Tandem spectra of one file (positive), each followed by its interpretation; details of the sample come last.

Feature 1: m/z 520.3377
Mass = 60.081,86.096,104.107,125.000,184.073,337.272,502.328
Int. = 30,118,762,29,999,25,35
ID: [M+H]+ of LPC 18:2, C26H50NO7P (rule-based lipid annotation). tR 6.7 min.
Peak formulas, by exact mass: m/z 86.096 C5H12N+; m/z 104.107 C5H14NO+; m/z 184.073 C5H15NO4P+

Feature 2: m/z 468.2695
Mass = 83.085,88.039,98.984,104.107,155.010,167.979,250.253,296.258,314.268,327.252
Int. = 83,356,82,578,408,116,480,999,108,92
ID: Composition C21H43NO8P+; not identified further. Class: Glycerophospholipids. (p = 0.97). tR 6.7 min.
Peak formulas, by exact mass: m/z 83.085 C6H11+; m/z 88.039 C3H6NO2+; m/z 98.984 H4O4P+; m/z 104.107 C5H14NO+; m/z 155.010 C3H8O5P+; m/z 250.253 C17H32N+; m/z 296.258 C18H34NO2+; m/z 314.268 C18H36NO3+; m/z 327.252 C19H35O4+

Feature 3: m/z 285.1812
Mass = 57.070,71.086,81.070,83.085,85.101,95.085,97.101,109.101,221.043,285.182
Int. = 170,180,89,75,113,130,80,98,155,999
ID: Composition C17H26NaO2+; not identified further. This ion alone may not settle the call. (p = 0.97). tR 6.8 min.
Peak formulas, by exact mass: m/z 57.070 C4H9+; m/z 71.086 C5H11+; m/z 81.070 C6H9+; m/z 83.085 C6H11+; m/z 85.101 C6H13+; m/z 95.085 C7H11+; m/z 97.101 C7H13+; m/z 109.101 C8H13+; m/z 285.182 precursor

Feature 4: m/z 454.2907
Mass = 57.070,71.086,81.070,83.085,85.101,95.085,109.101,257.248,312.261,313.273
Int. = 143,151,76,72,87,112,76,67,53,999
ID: Fragments are those of a lysophosphatidylethanolamine. Mass fits LPE 16:0, C21H44NO7P, as [M+H]+. The spectrum gives chain length, not branching or attachment site. tR 6.8 min.
Peak formulas, by exact mass: m/z 57.070 C4H9+; m/z 71.086 C5H11+; m/z 81.070 C6H9+; m/z 83.085 C6H11+; m/z 85.101 C6H13+; m/z 95.085 C7H11+; m/z 109.101 C8H13+; m/z 257.248 C16H33O2+; m/z 313.273 C19H37O3+

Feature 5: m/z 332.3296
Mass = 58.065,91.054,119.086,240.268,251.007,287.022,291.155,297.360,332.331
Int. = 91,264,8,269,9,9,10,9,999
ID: Benzyl-dimethyl-tetradecylammonium, CCCCCCCCCCCCCC[N+](C)(C)Cc1ccccc1 or a close isomer (C23H42N, [M]+). Class: Benzene and substituted derivatives. (p = 0.96). tR 6.8 min.
Possible structures for C23H42N [M]+ (probability): Benzyl-dimethyl-tetradecylammonium, CCCCCCCCCCCCCC[N+](C)(C)Cc1ccccc1: 0.96; something else: 0.04
Peak formulas, by exact mass: m/z 58.065 C3H8N+; m/z 91.054 C7H7+; m/z 240.268 C16H34N+; m/z 332.331 precursor

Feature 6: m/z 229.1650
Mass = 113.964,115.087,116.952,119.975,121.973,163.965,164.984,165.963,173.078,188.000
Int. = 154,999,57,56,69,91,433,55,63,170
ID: Composition C10H21N4O2+; not identified further. (p = 0.99). tR 6.8 min.
Peak formulas, by exact mass: m/z 115.087 C5H11N2O+

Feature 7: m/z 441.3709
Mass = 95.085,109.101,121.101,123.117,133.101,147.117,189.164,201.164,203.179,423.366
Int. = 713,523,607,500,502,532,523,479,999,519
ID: Composition C30H49O2+; not identified further. Class: Prenol lipids. (p = 1.00). tR 6.9 min.
Peak formulas, by exact mass: m/z 95.085 C7H11+; m/z 109.101 C8H13+; m/z 121.101 C9H13+; m/z 123.117 C9H15+; m/z 133.101 C10H13+; m/z 147.117 C11H15+; m/z 189.164 C14H21+; m/z 201.164 C15H21+; m/z 203.179 C15H23+

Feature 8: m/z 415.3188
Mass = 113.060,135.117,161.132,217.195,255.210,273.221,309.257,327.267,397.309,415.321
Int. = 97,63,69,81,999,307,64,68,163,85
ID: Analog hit: Tigogenin | CC1CCC2(OC1)OC1CC3C4CCC5CC(O)CCC5(C)C4CCC3(C)C1C2C | [M+H-H2O]+ | delta +15.9949 | +O. That gives C27H43O3+. The formula is firmer than the structure. tR 6.9 min.
Peak formulas, by exact mass: m/z 113.060 C6H9O2+; m/z 135.117 C10H15+; m/z 161.132 C12H17+; m/z 217.195 C16H25+; m/z 255.210 C19H27+; m/z 397.309 C27H41O2+; m/z 415.321 precursor

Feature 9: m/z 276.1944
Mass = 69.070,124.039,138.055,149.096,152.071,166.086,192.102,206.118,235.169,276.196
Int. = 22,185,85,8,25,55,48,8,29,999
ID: Composition C17H26NO2+; not identified further. (p = 1.00). tR 6.9 min.
Peak formulas, by exact mass: m/z 69.070 C5H9+; m/z 124.039 C6H6NO2+; m/z 138.055 C7H8NO2+; m/z 149.096 C10H13O+; m/z 152.071 C8H10NO2+; m/z 166.086 C9H12NO2+; m/z 192.102 C11H14NO2+; m/z 206.118 C12H16NO2+; m/z 235.169 C15H23O2+; m/z 276.196 precursor

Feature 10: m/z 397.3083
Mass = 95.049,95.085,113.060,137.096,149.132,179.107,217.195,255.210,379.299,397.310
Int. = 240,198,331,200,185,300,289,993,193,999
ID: Composition C27H41O2+; not identified further. (p = 0.98). tR 6.9 min.
Peak formulas, by exact mass: m/z 95.049 C6H7O+; m/z 95.085 C7H11+; m/z 113.060 C6H9O2+; m/z 137.096 C9H13O+; m/z 149.132 C11H17+; m/z 179.107 C11H15O2+; m/z 217.195 C16H25+; m/z 255.210 C19H27+; m/z 379.299 C27H39O+; m/z 397.310 precursor

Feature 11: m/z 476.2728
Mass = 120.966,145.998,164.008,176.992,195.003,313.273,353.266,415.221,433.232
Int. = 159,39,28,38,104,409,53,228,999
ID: Lipid LPE 16:0 (C21H44NO7P, [M+Na]+), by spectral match. Belongs to lysophosphatidylethanolamine. tR 6.9 min.
Peak formulas, by exact mass: m/z 145.998 C2H6NNaO3P+; m/z 164.008 C2H8NNaO4P+; m/z 176.992 C3H7NaO5P+; m/z 195.003 C3H9NaO6P+; m/z 313.273 C19H37O3+; m/z 353.266 C19H38NaO4+; m/z 415.221 C19H37NaO6P+; m/z 433.232 C19H39NaO7P+

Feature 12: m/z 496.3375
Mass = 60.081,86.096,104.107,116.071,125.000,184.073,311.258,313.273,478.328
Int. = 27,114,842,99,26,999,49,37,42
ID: lysophosphatidylcholine; LPC 16:0; C24H50NO7P; [M+H]+. Branching and the place of the chain on the backbone are not determined. tR 7.0 min.
Peak formulas, by exact mass: m/z 86.096 C5H12N+; m/z 104.107 C5H14NO+; m/z 116.071 C5H10NO2+; m/z 184.073 C5H15NO4P+; m/z 311.258 C19H35O3+; m/z 478.328 C24H49NO6P+

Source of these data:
Species: Ceratotherium simum
Acquired on: Q Exactive
Extract: 50% methanol
Material: feces
Method: LC-MS/MS, Q Exactive, DDA
Title: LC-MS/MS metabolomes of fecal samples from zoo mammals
